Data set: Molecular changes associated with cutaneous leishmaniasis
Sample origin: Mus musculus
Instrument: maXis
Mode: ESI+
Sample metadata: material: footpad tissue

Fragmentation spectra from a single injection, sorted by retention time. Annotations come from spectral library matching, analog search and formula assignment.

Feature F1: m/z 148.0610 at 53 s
84.044 / 100 (C4H6NO+ (loss of CH2O2 + H2O))
84.081 / 23
130.091 / 15
77.042 / 9
85.065 / 8
101.998 / 7
116.984 / 7
131.089 / 6
102.054 / 5 (C4H8NO2+ (loss of CH2O2))
119.047 / 5
Annotation?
C5H9NO4, seen as [M+H]+; assigned to glutamic acid, NC(CCC(=O)O)C(=O)O. Likely class: Carboxylic acids and derivatives.
Candidates for C5H9NO4 [M+H]+, with the chance of each: 93% glutamic acid, NC(CCC(=O)O)C(=O)O; 7% other

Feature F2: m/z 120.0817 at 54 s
103.055 / 100 (C8H7+ (loss of NH3))
120.081 / 99 (precursor)
105.046 / 35
91.055 / 19 (C7H7+ (loss of CH3N))
93.070 / 17 (C7H9+ (loss of HCN))
118.065 / 6
104.058 / 4
102.044 / 3
Which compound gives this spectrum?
Composition C8H10N+; not identified further.

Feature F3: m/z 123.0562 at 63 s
80.049 / 100 (C5H6N+ (loss of HNCO))
123.056 / 89 (precursor)
78.034 / 16 (C5H4N+ (loss of CH3NO))
96.044 / 15 (C5H6NO+ (loss of HCN))
What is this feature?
C6H6N2O, seen as [M+H]+; assigned to Nicotinamide, NC(=O)c1cccnc1. Likely class: Pyridines and derivatives.
Candidates for C6H6N2O [M+H]+, with the chance of each: 90% Nicotinamide, NC(=O)c1cccnc1; 10% other

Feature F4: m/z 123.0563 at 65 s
123.056 / 100 (precursor)
80.050 / 85 (C5H6N+ (loss of HNCO))
96.046 / 18 (C5H6NO+ (loss of HCN))
78.034 / 14 (C5H4N+ (loss of CH3NO))
81.053 / 3
79.040 / 3
Best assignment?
C6H6N2O, seen as [M+H]+; assigned to Nicotinamide, NC(=O)c1cccnc1. Likely class: Pyridines and derivatives.
Candidates for C6H6N2O [M+H]+, with the chance of each: 90% Nicotinamide, NC(=O)c1cccnc1; 10% other

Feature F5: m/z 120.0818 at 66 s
103.056 / 100 (C8H7+ (loss of NH3))
120.082 / 77 (precursor)
91.055 / 35 (C7H7+ (loss of CH3N))
105.044 / 21
95.020 / 7
104.053 / 7
93.068 / 7 (C7H9+ (loss of HCN))
86.003 / 6
81.035 / 6
93.057 / 6
What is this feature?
Composition C8H10N+; not identified further.

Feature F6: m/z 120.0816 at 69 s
120.080 / 100 (precursor)
103.054 / 88 (C8H7+ (loss of NH3))
93.070 / 13 (C7H9+ (loss of HCN))
79.054 / 11 (C6H7+ (loss of C2H3N))
80.051 / 11 (C5H6N+ (loss of C3H4))
105.048 / 9
102.045 / 4
What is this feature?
Composition C8H10N+; not identified further. Possibly formed in the source.

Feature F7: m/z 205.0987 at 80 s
118.066 / 100 (C8H8N+ (loss of C3H5NO2))
188.071 / 49 (C11H10NO2+ (loss of NH3))
143.072 / 42
144.083 / 34 (C10H10N+ (loss of CH3NO2))
115.055 / 27 (C9H7+ (loss of C2H6N2O2))
146.060 / 26 (C9H8NO+ (loss of C2H5NO))
84.961 / 25
132.080 / 22 (C9H10N+ (loss of C2H3NO2))
142.065 / 14 (C10H8N+ (loss of CH5NO2))
119.067 / 13
What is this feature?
Composition C11H13N2O2+; not identified further. Likely class: Indoles and derivatives.
Candidates for C11H12N2O2 [M+H]+, with the chance of each: 22% Tryptophan, NC(Cc1c[nH]c2ccccc12)C(=O)O; 78% other

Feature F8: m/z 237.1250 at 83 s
120.082 / 100 (C8H10N+)
103.058 / 17
91.056 / 16 (C7H7+)
84.081 / 11 (C5H10N+)
81.068 / 9 (C6H9+)
93.070 / 9 (C7H9+)
119.891 / 6
121.087 / 6
186.992 / 6
102.958 / 5
Identity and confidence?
Ion C12H17N2O3+, likely [M+H]+ of C12H16N2O3; structure open. Likely class: Carboxylic acids and derivatives.

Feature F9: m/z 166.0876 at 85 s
120.081 / 100 (C8H10N+ (loss of CH2O2))
103.054 / 39 (C8H7+ (loss of CH5NO2))
79.022 / 16
79.056 / 15
166.087 / 13 (precursor)
84.960 / 13
125.012 / 12
121.082 / 6
95.005 / 6
109.067 / 6
Best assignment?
Ion C9H12NO2+, likely [M+H]+ of C9H11NO2; structure open.
Candidates for C9H11NO2 [M+H]+, with the chance of each: 23% Phenylalanine, NC(Cc1ccccc1)C(=O)O; 77% other

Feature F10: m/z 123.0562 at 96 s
123.056 / 100 (precursor)
80.050 / 89 (C5H6N+ (loss of HNCO))
78.034 / 19 (C5H4N+ (loss of CH3NO))
96.045 / 15 (C5H6NO+ (loss of HCN))
106.030 / 5 (C6H4NO+ (loss of NH3))
81.054 / 3
Annotation?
Composition C6H7N2O+; not identified further. Likely class: Pyridines and derivatives.

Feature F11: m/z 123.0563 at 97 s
123.056 / 100 (precursor)
80.050 / 91 (C5H6N+ (loss of HNCO))
96.045 / 19 (C5H6NO+ (loss of HCN))
78.035 / 18 (C5H4N+ (loss of CH3NO))
106.030 / 4 (C6H4NO+ (loss of NH3))
81.053 / 3
Annotation?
C6H6N2O, seen as [M+H]+; assigned to Nicotinamide, NC(=O)c1cccnc1. Likely class: Pyridines and derivatives.
Candidates for C6H6N2O [M+H]+, with the chance of each: 90% Nicotinamide, NC(=O)c1cccnc1; 10% other

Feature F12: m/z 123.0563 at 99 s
123.056 / 100 (precursor)
80.050 / 98 (C5H6N+ (loss of HNCO))
78.034 / 21 (C5H4N+ (loss of CH3NO))
96.045 / 20 (C5H6NO+ (loss of HCN))
106.027 / 4 (C6H4NO+ (loss of NH3))
What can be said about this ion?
Composition C6H7N2O+; not identified further. Likely class: Pyridines and derivatives.

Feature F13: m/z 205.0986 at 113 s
118.066 / 100 (C8H8N+ (loss of C3H5NO2))
144.082 / 37 (C10H10N+ (loss of CH3NO2))
146.061 / 36 (C9H8NO+ (loss of C2H5NO))
143.073 / 31
188.073 / 27 (C11H10NO2+ (loss of NH3))
84.961 / 18
132.081 / 16 (C9H10N+ (loss of C2H3NO2))
115.056 / 16
130.062 / 15
142.067 / 14 (C10H8N+ (loss of CH5NO2))
What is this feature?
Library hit: Tryptophan; C11H12N2O2; [M+H]+; NC(Cc1c[nH]c2ccccc12)C(=O)O. Class: Organoheterocyclic compounds > Indoles and derivatives.

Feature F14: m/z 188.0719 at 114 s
118.065 / 100 (C8H8N+ (loss of C3H2O2))
143.073 / 47
146.063 / 35
170.061 / 27 (C11H8NO+ (loss of H2O))
104.998 / 21
144.082 / 19 (C10H10N+ (loss of CO2))
136.932 / 17
116.061 / 16
118.942 / 15
188.071 / 14 (precursor)
What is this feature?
Composition C11H10NO2+; not identified further.

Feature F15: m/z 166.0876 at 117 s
120.081 / 100 (C8H10N+ (loss of CH2O2))
103.056 / 83 (C8H7+ (loss of CH5NO2))
84.959 / 32
107.049 / 25 (C7H7O+ (loss of C2H5NO))
87.055 / 21
105.044 / 17
93.070 / 17 (C7H9+ (loss of C2H3NO2))
82.028 / 15 (C4H4NO+ (loss of C5H8O))
116.003 / 14
77.003 / 11
Identity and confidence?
Ion C9H12NO2+, likely [M+H]+ of C9H11NO2; structure open.
Candidates for C9H11NO2 [M+H]+, with the chance of each: 29% Phenylalanine, NC(Cc1ccccc1)C(=O)O; 71% other

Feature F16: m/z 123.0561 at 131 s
123.056 / 100 (precursor)
80.050 / 94 (C5H6N+ (loss of HNCO))
96.045 / 25 (C5H6NO+ (loss of HCN))
78.035 / 17 (C5H4N+ (loss of CH3NO))
106.032 / 3
What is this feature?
Composition C6H7N2O+; not identified further. Likely class: Pyridines and derivatives.

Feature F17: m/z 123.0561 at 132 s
123.055 / 100 (precursor)
80.050 / 74 (C5H6N+ (loss of HNCO))
78.034 / 12 (C5H4N+ (loss of CH3NO))
96.045 / 11 (C5H6NO+ (loss of HCN))
81.052 / 3
106.028 / 2
Best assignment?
Composition C6H7N2O+; not identified further. Likely class: Pyridines and derivatives.

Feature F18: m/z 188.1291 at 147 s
170.119 / 100 (C9H16NO2+ (loss of H2O))
125.097 / 92 (C8H13O+ (loss of CH5NO2))
83.087 / 83 (C6H11+)
97.105 / 60
79.056 / 56 (C6H7+)
100.078 / 48
124.113 / 46 (C8H14N+ (loss of CH2O2 + H2O))
91.054 / 45 (C7H7+ (loss of C2H11NO3))
107.087 / 43 (C8H11+ (loss of CH7NO3))
153.090 / 37 (C9H13O2+ (loss of H2O + NH3))
Best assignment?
Ion C9H18NO3+, likely [M+H]+ of C9H17NO3; structure open. Likely class: Fatty Acyls.
Candidates for C9H17NO3 [M+H]+, with the chance of each: 52% 9-amino-9-oxononanoic acid, NC(=O)CCCCCCCC(=O)O; 7% 8-amino-7-oxononanoic acid, CC(N)C(=O)CCCCCC(=O)O; 5% 8-amino-2-methyl-8-oxooctanoic acid, CC(CCCCCC(N)=O)C(=O)O; 36% other

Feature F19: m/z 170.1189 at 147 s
83.086 / 100 (C6H11+ (loss of C3H5NO2))
125.098 / 92 (C8H13O+ (loss of CH3NO))
79.055 / 67 (C6H7+ (loss of C3H9NO2))
81.071 / 64 (C6H9+ (loss of C3H7NO2))
124.114 / 53 (C8H14N+ (loss of CH2O2))
100.113 / 44 (C6H14N+ (loss of C3H2O2))
105.044 / 40
91.056 / 36 (C7H7+ (loss of C2H9NO2))
170.120 / 32 (precursor)
97.107 / 23
Annotation?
Composition C9H16NO2+; not identified further.
Candidates for C9H17NO3 [M+H-H2O]+, with the chance of each: 10% 9-amino-9-oxononanoic acid, NC(=O)CCCCCCCC(=O)O; 90% other

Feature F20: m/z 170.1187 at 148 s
83.086 / 100 (C6H11+ (loss of C3H5NO2))
79.055 / 56 (C6H7+ (loss of C3H9NO2))
81.071 / 47 (C6H9+ (loss of C3H7NO2))
107.086 / 30 (C8H11+ (loss of CH5NO2))
124.111 / 24 (C8H14N+ (loss of CH2O2))
125.095 / 24 (C8H13O+ (loss of CH3NO))
142.124 / 24 (C8H16NO+ (loss of CO))
86.060 / 20 (C4H8NO+ (loss of C5H8O))
135.081 / 19 (C9H11O+ (loss of H2O + NH3))
97.101 / 16 (C7H13+ (loss of C2H3NO2))
Best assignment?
Composition C9H16NO2+; not identified further.
Candidates for C9H17NO3 [M+H-H2O]+, with the chance of each: 10% 9-amino-9-oxononanoic acid, NC(=O)CCCCCCCC(=O)O; 90% other

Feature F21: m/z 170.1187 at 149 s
83.086 / 100 (C6H11+ (loss of C3H5NO2))
79.055 / 79 (C6H7+ (loss of C3H9NO2))
125.099 / 68
91.056 / 54 (C7H7+ (loss of C2H9NO2))
100.113 / 44 (C6H14N+ (loss of C3H2O2))
97.101 / 41 (C7H13+ (loss of C2H3NO2))
81.070 / 40 (C6H9+ (loss of C3H7NO2))
142.125 / 35 (C8H16NO+ (loss of CO))
124.113 / 30 (C8H14N+ (loss of CH2O2))
107.086 / 29 (C8H11+ (loss of CH5NO2))
Identity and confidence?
Composition C9H16NO2+; not identified further.
Candidates for C9H17NO3 [M+H-H2O]+, with the chance of each: 10% 9-amino-9-oxononanoic acid, NC(=O)CCCCCCCC(=O)O; 90% other

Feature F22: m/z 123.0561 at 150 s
123.056 / 100 (precursor)
80.050 / 98 (C5H6N+ (loss of HNCO))
96.045 / 30 (C5H6NO+ (loss of HCN))
78.034 / 17 (C5H4N+ (loss of CH3NO))
105.046 / 4
79.054 / 3
Which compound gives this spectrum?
Nicotinamide, C6H6N2O, [M+H]+, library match (level 2). SMILES c1(C(N)=O)cccnc1 Alternative with the same formula: Isonicotinamide (NC(=O)c1ccncc1). Compound class: Organoheterocyclic compounds / Pyridines and derivatives.

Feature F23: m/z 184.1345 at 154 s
81.071 / 100 (C6H9+)
79.056 / 72 (C6H7+)
93.070 / 65 (C7H9+ (loss of C3H9NO2))
95.085 / 39 (C7H11+ (loss of C3H7NO2))
121.103 / 37
184.132 / 34 (precursor)
97.068 / 33
139.114 / 27 (C9H15O+ (loss of CH3NO))
97.100 / 25 (C7H13+ (loss of C3H5NO2))
156.141 / 22
Best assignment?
Composition C10H18NO2+; not identified further.
Candidates, with the chance of each: 8% azacycloundecane-2,11-dione, O=C1CCCCCCCCC(=O)N1 as [M+H]+; 5% 10-amino-10-oxodecanoic acid, NC(=O)CCCCCCCCC(=O)O as [M+H-H2O]+; 87% other

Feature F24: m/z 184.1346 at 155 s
81.070 / 100 (C6H9+)
121.102 / 48 (C9H13+ (loss of CH5NO2))
95.085 / 44 (C7H11+ (loss of C3H7NO2))
79.053 / 41 (C6H7+)
105.045 / 28
138.130 / 27
97.064 / 21 (C6H9O+ (loss of C4H9NO))
100.077 / 21 (C5H10NO+ (loss of C5H8O))
86.060 / 20 (C4H8NO+ (loss of C6H10O))
91.054 / 15 (C7H7+ (loss of C3H11NO2))
Best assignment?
Composition C10H18NO2+; not identified further.

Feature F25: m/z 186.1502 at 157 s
81.070 / 100 (C6H9+)
79.055 / 21 (C6H7+)
123.118 / 11 (C9H15+ (loss of CH5NO2))
169.123 / 9 (C10H17O2+ (loss of NH3))
95.086 / 8 (C7H11+ (loss of C3H9NO2))
186.150 / 7 (precursor)
91.055 / 7 (C7H7+ (loss of C3H13NO2))
82.073 / 6
83.086 / 5 (C6H11+)
133.101 / 4 (C10H13+ (loss of 2 H2O + NH3))
Best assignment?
Composition C10H20NO2+; not identified further.

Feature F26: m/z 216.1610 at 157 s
198.150 / 100 (C11H20NO2+ (loss of H2O))
135.117 / 43 (C10H15+ (loss of CH7NO3))
83.085 / 26 (C6H11+)
180.139 / 24 (C11H18NO+ (loss of 2 H2O))
153.128 / 21 (C10H17O+ (loss of CH5NO2))
79.054 / 21 (C6H7+)
107.087 / 20 (C8H11+)
93.071 / 20 (C7H9+)
152.144 / 19 (C10H18N+ (loss of CH2O2 + H2O))
109.101 / 19 (C8H13+)
Identity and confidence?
Ion C11H22NO3+, likely [M+H]+ of C11H21NO3; structure open.
Candidates for C11H21NO3 [M+H]+, with the chance of each: 19% 11-amino-11-oxoundecanoic acid, NC(=O)CCCCCCCCCC(=O)O (in silico); 3% 11-amino-2-oxoundecanoic acid, NCCCCCCCCCC(=O)C(=O)O; 78% other

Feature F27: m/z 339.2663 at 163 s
168.139 / 100 (C10H18NO+)
154.123 / 38 (C9H16NO+)
81.070 / 32 (C6H9+)
95.086 / 24 (C7H11+)
109.102 / 15 (C8H13+)
185.169 / 13
93.069 / 13 (C7H9+)
91.055 / 12 (C7H7+)
171.150 / 11 (C9H19N2O+)
79.054 / 10 (C6H7+)
Identity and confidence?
Composition C19H35N2O3+; not identified further.

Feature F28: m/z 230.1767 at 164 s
212.165 / 100 (C12H22NO2+ (loss of H2O))
166.160 / 36 (C11H20N+ (loss of CH2O2 + H2O))
81.071 / 33 (C6H9+)
83.085 / 30 (C6H11+)
93.069 / 28 (C7H9+)
149.133 / 28 (C11H17+ (loss of CH7NO3))
184.169 / 21 (C11H22NO+ (loss of CH2O2))
167.144 / 20 (C11H19O+ (loss of CH5NO2))
194.156 / 19 (C12H20NO+ (loss of 2 H2O))
107.085 / 18 (C8H11+)
Annotation?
Ion C12H24NO3+, likely [M+H]+ of C12H23NO3; structure open. Likely class: Fatty Acyls.
Candidates for C12H23NO3 [M+H]+, with the chance of each: 21% 12-amino-12-oxododecanoic acid, NC(=O)CCCCCCCCCCC(=O)O (in silico); 79% other

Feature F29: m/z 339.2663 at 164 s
154.123 / 100 (C9H16NO+)
168.140 / 88 (C10H18NO+)
171.150 / 34 (C9H19N2O+)
81.071 / 30 (C6H9+)
182.155 / 30 (C11H20NO+)
185.166 / 23 (C10H21N2O+)
109.102 / 23 (C8H13+)
79.054 / 12 (C6H7+)
169.142 / 12
137.094 / 12 (C9H13O+)
Identity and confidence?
Composition C19H35N2O3+; not identified further.

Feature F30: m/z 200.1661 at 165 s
81.070 / 100 (C6H9+)
95.086 / 83 (C7H11+)
183.138 / 18 (C11H19O2+ (loss of NH3))
79.055 / 16 (C6H7+)
93.071 / 12 (C7H9+)
200.165 / 10 (precursor)
105.069 / 9 (C8H9+ (loss of C3H13NO2))
91.054 / 7 (C7H7+)
96.089 / 7
83.085 / 7 (C6H11+)
Which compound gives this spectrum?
Tentative composition C11H22NO2+.
